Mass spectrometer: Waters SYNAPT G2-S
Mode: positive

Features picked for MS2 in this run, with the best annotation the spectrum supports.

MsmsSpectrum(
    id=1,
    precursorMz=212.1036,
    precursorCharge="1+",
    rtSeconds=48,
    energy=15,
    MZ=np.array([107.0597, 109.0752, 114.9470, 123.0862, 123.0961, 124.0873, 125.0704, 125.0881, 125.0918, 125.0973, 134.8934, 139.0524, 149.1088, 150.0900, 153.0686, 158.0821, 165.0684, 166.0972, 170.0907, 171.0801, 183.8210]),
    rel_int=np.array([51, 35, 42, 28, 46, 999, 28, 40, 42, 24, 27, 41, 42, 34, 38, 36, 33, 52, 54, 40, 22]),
    label=["C6H7N2+", "", "", "", "", "C6H10N3+ loss of C3H4O3", "", "", "", "", "", "", "", "", "", "", "", "C8H12N3O+ loss of CH2O2", "", "", ""]
)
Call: Likely formula C9H13N3O3 ([M+H]+, ion C9H14N3O3+). Class: Carboxylic acids and derivatives. Confidence 0.95.
Chance of each structure for C9H13N3O3 [M+H]+: N-Acetyl-1-methyl-histidine, CC(=O)NC(Cc1cn(C)cn1)C(=O)O 0.31 | none of these 0.69

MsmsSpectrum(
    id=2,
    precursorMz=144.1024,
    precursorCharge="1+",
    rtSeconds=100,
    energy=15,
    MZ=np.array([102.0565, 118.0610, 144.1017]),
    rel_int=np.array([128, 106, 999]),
    label=["C4H8NO2+ loss of C3H6", "", "C7H14NO2+ precursor"]
)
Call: The ion is C7H14NO2+. Confidence 0.90.

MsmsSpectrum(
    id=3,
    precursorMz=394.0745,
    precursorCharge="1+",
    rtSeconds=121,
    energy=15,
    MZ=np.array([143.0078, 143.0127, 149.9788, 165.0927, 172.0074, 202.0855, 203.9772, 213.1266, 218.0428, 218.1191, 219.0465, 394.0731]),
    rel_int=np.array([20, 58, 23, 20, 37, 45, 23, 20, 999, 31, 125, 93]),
    label=["", "", "", "", "", "", "", "", "C9H9NNaO4+", "", "", "C15H17NNaO10+ precursor"]
)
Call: Likely formula C15H17NO10 ([M+Na]+, ion C15H17NNaO10+). Confidence 0.94.
Chance of each structure for C15H17NO10 [M+Na]+: O=C(O)CNC(=O)c1ccccc1OC1OC(C(=O)O)C(O)C(O)C1O 0.20 | salicyluric beta-glucuronide, O=C(CNC(=O)c1ccccc1O)OC1OC(C(=O)O)C(O)C(O)C1O 0.04 | none of these 0.76

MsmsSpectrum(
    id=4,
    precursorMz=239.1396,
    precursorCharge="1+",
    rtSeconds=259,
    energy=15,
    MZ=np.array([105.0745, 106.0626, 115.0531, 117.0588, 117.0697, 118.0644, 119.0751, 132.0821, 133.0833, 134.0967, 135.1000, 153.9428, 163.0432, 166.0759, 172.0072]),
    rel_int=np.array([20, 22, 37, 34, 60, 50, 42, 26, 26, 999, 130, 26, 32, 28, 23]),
    label=["", "", "", "", "C9H9+", "C8H8N+", "", "", "", "C9H12N+", "", "", "", "", ""]
)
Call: Likely formula C12H18N2O3 ([M+H]+, ion C12H19N2O3+). Class: Carboxylic acids and derivatives. Confidence 0.93.
Chance of each structure for C12H18N2O3 [M+H]+: CC(=O)NC(CCCCn1cccc1)C(=O)O (in silico) 0.21 | none of these 0.79

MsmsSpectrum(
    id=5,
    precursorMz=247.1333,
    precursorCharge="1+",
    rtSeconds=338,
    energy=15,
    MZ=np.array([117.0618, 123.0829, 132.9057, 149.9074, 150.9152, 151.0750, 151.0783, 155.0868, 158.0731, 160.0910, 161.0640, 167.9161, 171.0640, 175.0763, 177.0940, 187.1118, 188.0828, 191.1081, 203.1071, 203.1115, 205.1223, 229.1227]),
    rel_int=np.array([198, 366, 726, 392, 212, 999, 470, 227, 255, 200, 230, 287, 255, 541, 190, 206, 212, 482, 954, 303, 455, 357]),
    label=["", "", "", "", "", "C9H11O2+ loss of C6H8O", "", "C12H11+ loss of C3H8O3", "", "", "", "", "", "C11H11O2+ loss of C4H8O", "", "C13H15O+ loss of C2H4O2", "", "C12H15O2+ loss of C3H4O", "C13H15O2+ loss of C2H4O", "", "C13H17O2+ loss of C2H2O", "C15H17O2+ loss of H2O"]
)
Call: The ion is C15H19O3+. Confidence 0.92.

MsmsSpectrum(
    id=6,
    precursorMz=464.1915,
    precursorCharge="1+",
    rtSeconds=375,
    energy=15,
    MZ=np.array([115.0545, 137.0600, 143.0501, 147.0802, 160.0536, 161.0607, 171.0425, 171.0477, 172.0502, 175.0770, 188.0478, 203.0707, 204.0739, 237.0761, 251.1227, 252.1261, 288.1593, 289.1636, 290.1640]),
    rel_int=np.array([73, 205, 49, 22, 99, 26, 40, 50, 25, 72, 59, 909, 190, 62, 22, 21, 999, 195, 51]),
    label=["C9H7+", "C8H9O2+", "C10H7O+", "", "", "", "", "", "", "C11H11O2+", "", "C12H11O3+", "", "C12H13O5+", "", "", "C17H22NO3+", "", ""]
)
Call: Likely formula C23H29NO9 ([M+H]+, ion C23H30NO9+). Class: Organooxygen compounds. Confidence 0.94.
Chance of each structure for C23H29NO9 [M+H]+: COc1cc(C=CC=CC(=O)N2CCCCC2)ccc1OC1OC(C(=O)O)C(O)C(O)C1O (in silico) 0.21 | COc1ccc(C=CC=CC(=O)N2CCCCC2)cc1OC1OC(C(=O)O)C(O)C(O)C1O (in silico) 0.03 | none of these 0.76
